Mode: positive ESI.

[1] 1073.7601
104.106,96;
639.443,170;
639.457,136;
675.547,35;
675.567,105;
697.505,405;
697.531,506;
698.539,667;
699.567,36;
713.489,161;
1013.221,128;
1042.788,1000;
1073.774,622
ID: No confident match or formula. Eluted at 5.1 min.

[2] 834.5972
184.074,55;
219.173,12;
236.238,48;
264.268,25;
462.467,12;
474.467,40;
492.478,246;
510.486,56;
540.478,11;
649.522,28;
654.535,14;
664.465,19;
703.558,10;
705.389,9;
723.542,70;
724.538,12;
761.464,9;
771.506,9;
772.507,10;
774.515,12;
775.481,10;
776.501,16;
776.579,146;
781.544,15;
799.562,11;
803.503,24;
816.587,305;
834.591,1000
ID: Likely formula C44H83NO13 ([M+H]+, ion C44H84NO13+). Eluted at 5.2 min.
Annotated peaks: 184.074 C9H12O4+•; 236.238 C16H30N+; 264.268 C18H34N+; 474.467 C32H60NO+; 492.478 C32H62NO2+; 510.486 C32H64NO3+; 654.535 C38H72NO7+; 664.465 C34H66NO11+; 723.542 C42H75O9+; 724.538 C41H74NO9+; 781.544 C44H77O11+ (loss of 2 H2O + NH3); 816.587 C44H82NO12+ (loss of H2O); 834.591 precursor

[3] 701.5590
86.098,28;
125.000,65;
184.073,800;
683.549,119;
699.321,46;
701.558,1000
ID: [M+H]+ of SM 34:2;O2, C39H77N2O6P (rule-based lipid annotation). Eluted at 5.2 min.
Annotated peaks: 125.000 C2H6O4P+; 184.073 C5H15NO4P+; 683.549 C39H76N2O5P+ (loss of H2O); 701.558 precursor

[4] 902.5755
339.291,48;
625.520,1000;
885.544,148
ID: [M+NH4]+ of PI 38:5, C47H81O13P (rule-based lipid annotation). Eluted at 5.4 min.
Annotated peaks: 339.291 C21H39O3+

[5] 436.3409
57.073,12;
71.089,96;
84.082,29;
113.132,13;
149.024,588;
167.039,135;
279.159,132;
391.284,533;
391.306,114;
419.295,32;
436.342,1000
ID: Likely formula C26H42O4 ([M+NH4]+, ion C26H46NO4+). Likely class: Benzene and substituted derivatives. Eluted at 5.4 min.
Annotated peaks: 149.024 C8H5O3+; 279.159 C16H23O4+; 391.284 C24H39O4+ (loss of C2H7N); 436.342 precursor

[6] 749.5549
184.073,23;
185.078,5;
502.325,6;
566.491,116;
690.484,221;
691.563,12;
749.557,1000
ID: Likely formula C41H79N2O6P ([M+Na]+, ion C41H79N2NaO6P+). Eluted at 5.5 min.
Annotated peaks: 690.484 C38H70NNaO6P+ (loss of C3H9N); 749.557 precursor

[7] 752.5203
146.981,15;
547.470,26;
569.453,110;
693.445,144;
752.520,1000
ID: Likely formula C40H76NO8P ([M+Na]+, ion C40H76NNaO8P+). Eluted at 5.6 min.
Annotated peaks: 146.981 C2H5NaO4P+; 693.445 C37H67NaO8P+ (loss of C3H9N); 752.520 precursor

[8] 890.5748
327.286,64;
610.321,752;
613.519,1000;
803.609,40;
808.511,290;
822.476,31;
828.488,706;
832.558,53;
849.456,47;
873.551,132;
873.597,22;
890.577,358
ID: Fragments are those of a phosphatidylinositol. Mass fits PI 37:4, C46H81O13P, as [M+NH4]+. Eluted at 5.6 min.
Annotated peaks: 613.519 C40H69O4+; 873.551 C46H82O13P+ (loss of NH3); 890.577 precursor

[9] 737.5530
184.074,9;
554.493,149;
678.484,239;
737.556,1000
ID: Likely formula C40H79N2O6P ([M+Na]+, ion C40H79N2NaO6P+). Eluted at 5.6 min.
Annotated peaks: 678.484 C37H70NNaO6P+ (loss of C3H9N); 737.556 precursor

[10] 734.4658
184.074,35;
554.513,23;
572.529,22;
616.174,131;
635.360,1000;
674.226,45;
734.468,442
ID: Unknown. Eluted at 5.7 min.

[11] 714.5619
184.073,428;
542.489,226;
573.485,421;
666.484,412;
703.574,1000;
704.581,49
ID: Not annotated. Eluted at 5.8 min.

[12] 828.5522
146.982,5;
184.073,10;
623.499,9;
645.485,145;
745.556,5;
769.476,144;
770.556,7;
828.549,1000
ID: Likely formula C46H80NO8P ([M+Na]+, ion C46H80NNaO8P+). Eluted at 5.9 min.
Annotated peaks: 769.476 C43H71NaO8P+ (loss of C3H9N); 828.549 precursor

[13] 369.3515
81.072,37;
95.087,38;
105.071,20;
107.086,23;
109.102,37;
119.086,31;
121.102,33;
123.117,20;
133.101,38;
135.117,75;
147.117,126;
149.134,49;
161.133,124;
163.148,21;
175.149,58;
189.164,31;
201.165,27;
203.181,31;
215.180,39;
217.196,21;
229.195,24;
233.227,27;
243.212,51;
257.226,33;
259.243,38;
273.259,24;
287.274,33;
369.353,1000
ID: The ion is C27H45+. Eluted at 5.9 min.
Annotated peaks: 105.071 C8H9+; 107.086 C8H11+; 119.086 C9H11+; 121.102 C9H13+; 123.117 C9H15+; 133.101 C10H13+; 135.117 C10H15+; 147.117 C11H15+; 161.133 C12H17+; 163.148 C12H19+; 175.149 C13H19+; 189.164 C14H21+; 203.181 C15H23+; 215.180 C16H23+; 217.196 C16H25+; 229.195 C17H25+; 233.227 C17H29+; 243.212 C18H27+; 257.226 C19H29+; 259.243 C19H31+; 273.259 C20H33+ (loss of C7H12); 287.274 C21H35+ (loss of C6H10); 369.353 precursor

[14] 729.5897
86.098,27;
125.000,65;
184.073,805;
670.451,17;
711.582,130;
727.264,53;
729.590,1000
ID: Level 3: SM 36:2;O2 | C41H81N2O6P | [M+H]+. Eluted at 5.9 min.
Annotated peaks: 125.000 C2H6O4P+; 184.073 C5H15NO4P+; 711.582 C41H80N2O5P+ (loss of H2O); 729.590 precursor

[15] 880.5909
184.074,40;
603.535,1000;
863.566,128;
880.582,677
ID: Level 3: PI 36:2 | C45H83O13P | [M+NH4]+. Eluted at 6.0 min.
Annotated peaks: 603.535 C39H71O4+; 863.566 C45H84O13P+ (loss of NH3)

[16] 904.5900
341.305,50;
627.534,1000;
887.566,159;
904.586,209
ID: Likely formula C47H83O13P ([M+NH4]+, ion C47H87NO13P+). Eluted at 6.0 min.
Annotated peaks: 341.305 C21H41O3+; 627.534 C41H71O4+; 887.566 C47H84O13P+ (loss of NH3); 904.586 precursor

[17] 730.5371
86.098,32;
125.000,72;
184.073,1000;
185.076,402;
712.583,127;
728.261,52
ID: Fragments are those of a phosphatidylcholine. Mass fits PC 32:2, C40H76NO8P, as [M+H]+. Eluted at 6.0 min.
Annotated peaks: 125.000 C2H6O4P+; 184.073 C5H15NO4P+

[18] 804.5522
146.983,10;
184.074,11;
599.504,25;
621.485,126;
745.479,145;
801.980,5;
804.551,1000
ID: Likely formula C44H80NO8P ([M+Na]+, ion C44H80NNaO8P+). Eluted at 6.0 min.
Annotated peaks: 146.983 C2H5NaO4P+; 745.479 C41H71NaO8P+ (loss of C3H9N); 804.551 precursor

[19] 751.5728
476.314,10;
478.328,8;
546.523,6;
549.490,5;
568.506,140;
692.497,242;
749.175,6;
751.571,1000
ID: [M+Na]+ of SM 36:2;O2, C41H81N2O6P. Eluted at 6.0 min.
Annotated peaks: 568.506 C36H67NNaO2+; 692.497 C38H72NNaO6P+ (loss of C3H9N); 751.571 precursor

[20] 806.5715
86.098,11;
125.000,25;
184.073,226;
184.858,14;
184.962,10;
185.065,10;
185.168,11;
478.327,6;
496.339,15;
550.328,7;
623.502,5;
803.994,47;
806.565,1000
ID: phosphatidylcholine; PC 38:6; C46H80NO8P; [M+H]+. Eluted at 6.1 min.
Annotated peaks: 125.000 C2H6O4P+; 184.073 C5H15NO4P+; 496.339 C24H51NO7P+; 806.565 precursor

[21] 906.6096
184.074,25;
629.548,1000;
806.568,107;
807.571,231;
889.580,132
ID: The ion is C47H89NO13P+. Eluted at 6.1 min.
Annotated peaks: 629.548 C41H73O4+; 889.580 C47H86O13P+ (loss of NH3)

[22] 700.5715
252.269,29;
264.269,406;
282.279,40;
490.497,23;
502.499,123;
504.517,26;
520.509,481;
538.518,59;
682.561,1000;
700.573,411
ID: [M+H]+ of HexCer 18:1;O2/16:0, C40H77NO8 (rule-based lipid annotation). Eluted at 6.1 min.
Annotated peaks: 264.269 C18H34N+; 282.279 C18H36NO+; 502.499 C34H64NO+; 520.509 C34H66NO2+; 538.518 C34H68NO3+; 682.561 C40H76NO7+ (loss of H2O); 700.573 precursor

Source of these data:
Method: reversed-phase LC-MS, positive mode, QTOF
Run type: pooled QC
Dataset: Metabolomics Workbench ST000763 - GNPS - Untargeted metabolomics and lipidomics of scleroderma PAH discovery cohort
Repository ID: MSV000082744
